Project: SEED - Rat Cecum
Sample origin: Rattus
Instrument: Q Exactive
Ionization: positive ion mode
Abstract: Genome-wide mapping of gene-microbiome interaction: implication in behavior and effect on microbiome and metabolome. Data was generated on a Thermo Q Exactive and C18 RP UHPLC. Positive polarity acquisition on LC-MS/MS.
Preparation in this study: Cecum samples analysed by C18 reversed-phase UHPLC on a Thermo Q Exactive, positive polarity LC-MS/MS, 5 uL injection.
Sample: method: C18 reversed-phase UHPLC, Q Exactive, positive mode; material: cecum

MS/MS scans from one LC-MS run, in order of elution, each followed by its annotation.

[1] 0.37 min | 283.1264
mz 70.0654 intensity 18 "C4H8N+", mz 84.0439 intensity 2 "C4H6NO+", mz 84.0807 intensity 8 "C5H10N+", mz 86.0966 intensity 3 "C5H12N+", mz 101.0601 intensity 2 "C5H9O2+", mz 110.0713 intensity 3, mz 121.0653 intensity 2 "C8H9O+", mz 130.0867 intensity 2 "C6H12NO2+", mz 137.0459 intensity 4, mz 138.0527 intensity 5 "C5H9NNaO2+", mz 141.1021 intensity 2 "C7H13N2O+", mz 150.0529 intensity 3 "C6H9NNaO2+", mz 150.0776 intensity 11, mz 152.0319 intensity 2 "C5H7NNaO3+", mz 152.0564 intensity 8, mz 155.1176 intensity 2 "C8H15N2O+", mz 168.0633 intensity 7 "C6H11NNaO3+", mz 169.0973 intensity 3 "C8H13N2O2+", mz 187.1081 intensity 3 "C8H15N2O3+ loss of C3H5NaO2", mz 191.0020 intensity 2, mz 265.1154 intensity 14 "C11H18N2NaO4+ loss of H2O", mz 283.1265 intensity 100 "C11H20N2NaO5+ precursor"
Interpretation: The ion is C11H20N2NaO5+. This ion alone may not settle the call. Estimated probability 0.95.

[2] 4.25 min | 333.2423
mz 81.0700 intensity 26 "C6H9+", mz 93.0700 intensity 15 "C7H9+", mz 95.0855 intensity 19 "C7H11+", mz 97.1013 intensity 10, mz 105.0699 intensity 12 "C8H9+", mz 107.0855 intensity 25 "C8H11+", mz 109.1013 intensity 14 "C8H13+", mz 119.0858 intensity 16 "C9H11+", mz 121.1012 intensity 18 "C9H13+", mz 133.1011 intensity 17 "C10H13+", mz 135.1168 intensity 19 "C10H15+", mz 145.1013 intensity 10 "C11H13+", mz 147.1167 intensity 17 "C11H15+", mz 149.1327 intensity 25 "C11H17+", mz 159.1168 intensity 14 "C12H15+", mz 161.1326 intensity 19 "C12H17+", mz 175.1480 intensity 16 "C13H19+", mz 183.1019 intensity 17, mz 289.2153 intensity 14, mz 297.2206 intensity 12 "C21H29O+ loss of 2 H2O", mz 315.2318 intensity 19 "C21H31O2+ loss of H2O", mz 333.2421 intensity 100 "C21H33O3+ precursor"
Interpretation: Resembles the [M+H-H2O]+ spectrum of ChenoDeoxyCholic acid (CC(CCC(=O)O)C1CCC2C3C(O)CC4CC(O)CCC4(C)C3CCC12C, m/z 375.2894); the precursor differs by -C3H6. 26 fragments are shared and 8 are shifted. Ion formula C21H33O3+. The link is tentative.

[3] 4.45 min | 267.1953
mz 55.0550 intensity 11 "C4H7+", mz 67.0546 intensity 10 "C5H7+", mz 81.0703 intensity 26 "C6H9+", mz 83.0856 intensity 44 "C6H11+", mz 93.0702 intensity 29 "C7H9+", mz 95.0857 intensity 20 "C7H11+", mz 119.0855 intensity 12 "C9H11+", mz 121.1011 intensity 50 "C9H13+", mz 123.0439 intensity 51, mz 133.1013 intensity 46 "C10H13+", mz 135.1172 intensity 26 "C10H15+", mz 137.0961 intensity 69 "C9H13O+", mz 147.1171 intensity 22 "C11H15+", mz 149.0969 intensity 21 "C10H13O+", mz 151.1122 intensity 39 "C10H15O+", mz 157.0615 intensity 10, mz 203.1792 intensity 11 "C15H23+ loss of CH2O2 + H2O", mz 213.1648 intensity 24 "C16H21+ loss of 3 H2O", mz 231.1750 intensity 25 "C16H23O+ loss of 2 H2O", mz 249.1493 intensity 22, mz 249.1846 intensity 100 "C16H25O2+ loss of H2O", mz 267.1940 intensity 46 "C16H27O3+ precursor"
Interpretation: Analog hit: FA 18:2;O3 | [M+H-2H2O]+ | delta -26.0157 | -C2H2. 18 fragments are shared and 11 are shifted. Ion formula C16H27O3+. The scaffold is a hypothesis.

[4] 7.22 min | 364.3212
mz 69.0703 intensity 11 "C5H9+", mz 69.9918 intensity 6 "C2NO2+", mz 86.0965 intensity 9 "C5H12N+", mz 104.1069 intensity 100 "C5H14NO+", mz 180.9501 intensity 9, mz 194.1250 intensity 9, mz 254.9065 intensity 7, mz 313.9030 intensity 7, mz 364.3227 intensity 14 "C23H42NO2+ precursor"
Interpretation: The ion is C23H42NO2+. Estimated probability 0.97.
Possible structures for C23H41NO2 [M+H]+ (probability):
- CCC=CCC=CCC=CCCCCCCCC(=O)OCCCN(C)C (22%)
- CN(C)CCCOC(=O)CCCCC=CCCCCCCC1C=CCC1 (17%)
- none of these (61%)

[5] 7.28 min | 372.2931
mz 52.9112 intensity 6, mz 60.0447 intensity 7 "C2H6NO+", mz 70.0654 intensity 59 "C4H8N+", mz 71.0494 intensity 7 "C4H7O+", mz 74.0383 intensity 6, mz 90.0371 intensity 26 "C3H8NS+", mz 94.0777 intensity 6, mz 101.0420 intensity 43 "C5H9S+", mz 118.0684 intensity 69 "C5H12NS+", mz 119.0529 intensity 10 "C5H11OS+", mz 134.0038 intensity 7, mz 136.0791 intensity 100 "C5H14NOS+", mz 147.0041 intensity 6, mz 283.2626 intensity 14 "C18H35O2+ loss of C3H7NS", mz 324.2892 intensity 51 "C20H38NO2+ loss of CH4S", mz 350.8286 intensity 8, mz 354.2828 intensity 42 "C21H40NOS+ loss of H2O"
Interpretation: Ion C21H42NO2S+, likely [M+H]+ of C21H41NO2S; structure open. Estimated probability 0.76.
Possible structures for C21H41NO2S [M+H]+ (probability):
- CCCCCCC=CCCCCCCCC(=O)NC(CO)CCSC (in silico) (13%)
- none of these (87%)

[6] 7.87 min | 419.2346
mz 57.0703 intensity 26 "C4H9+", mz 251.0468 intensity 100 "C12H12O4P+", mz 252.0504 intensity 9, mz 307.1089 intensity 65 "C16H20O4P+", mz 308.1114 intensity 5, mz 337.2106 intensity 4, mz 363.1723 intensity 58 "C20H28O4P+ loss of C4H8", mz 364.1742 intensity 4
Interpretation: The ion is C24H36O4P+. May be an in-source fragment. Estimated probability 0.99.

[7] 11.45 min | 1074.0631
mz 51.9340 intensity 5, mz 59.9631 intensity 5, mz 63.9980 intensity 5, mz 114.8888 intensity 6, mz 144.9896 intensity 6, mz 281.2951 intensity 32 "C18H37N2+", mz 282.2781 intensity 100, mz 299.3043 intensity 21, mz 389.8007 intensity 7, mz 537.5361 intensity 25, mz 599.2011 intensity 7, mz 644.0027 intensity 7, mz 1048.4058 intensity 9
Interpretation: The ion is C68H137N4O4+. This ion alone may not settle the call. Estimated probability 0.97.
